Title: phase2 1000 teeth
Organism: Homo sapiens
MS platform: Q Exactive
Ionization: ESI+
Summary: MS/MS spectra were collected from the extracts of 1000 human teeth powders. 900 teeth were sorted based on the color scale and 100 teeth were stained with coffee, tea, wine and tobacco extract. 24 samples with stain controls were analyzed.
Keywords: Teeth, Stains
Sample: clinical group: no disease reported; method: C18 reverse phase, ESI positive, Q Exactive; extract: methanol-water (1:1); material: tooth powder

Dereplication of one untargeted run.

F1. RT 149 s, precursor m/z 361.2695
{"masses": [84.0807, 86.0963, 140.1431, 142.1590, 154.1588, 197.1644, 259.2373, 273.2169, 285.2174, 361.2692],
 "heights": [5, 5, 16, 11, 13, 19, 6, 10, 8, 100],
 "ion": ["C5H10N+", "C5H12N+", "C9H18N+", "C9H20N+", "C10H20N+", "C11H21N2O+", "C14H31N2O2+", "C14H29N2O3+ loss of C4H8O2", "C15H29N2O3+ loss of C3H8O2", "C18H37N2O5+ (precursor)"]}
-> Level 4: C18H36N2O5 | [M+H]+.

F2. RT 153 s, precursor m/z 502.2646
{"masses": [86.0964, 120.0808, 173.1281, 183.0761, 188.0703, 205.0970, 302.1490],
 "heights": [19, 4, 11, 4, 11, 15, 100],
 "ion": ["C5H12N+", "C8H10N+", "C8H17N2O2+", "C8H11N2O3+", "C11H10NO2+", "C11H13N2O2+", "C16H20N3O3+"]}
-> C25H36N5O6+; most likely C25H35N5O6 as [M+H]+. No structure assigned.
Chance of each structure for C25H35N5O6 [M+H]+: CCC(C)C(NC(=O)C(N)CO)C(=O)N1CCCC1C(=O)NC(Cc1c[nH]c2ccccc12)C(=O)O (in silico) 0.13 | CC(C)CC(NC(=O)C(N)CO)C(=O)N1CCCC1C(=O)NC(Cc1c[nH]c2ccccc12)C(=O)O (in silico) 0.08 | none of these 0.79

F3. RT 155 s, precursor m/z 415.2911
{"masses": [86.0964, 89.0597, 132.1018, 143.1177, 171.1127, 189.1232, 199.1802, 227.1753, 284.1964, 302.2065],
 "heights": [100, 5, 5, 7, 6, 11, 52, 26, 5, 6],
 "ion": ["C5H12N+", "", "C6H14NO2+", "C7H15N2O+", "C8H15N2O2+", "C8H17N2O3+", "C11H23N2O+", "C12H23N2O2+", "C14H26N3O3+", "C14H28N3O4+"]}
-> C20H39N4O5+; most likely C20H38N4O5 as [M+H]+. No structure assigned.
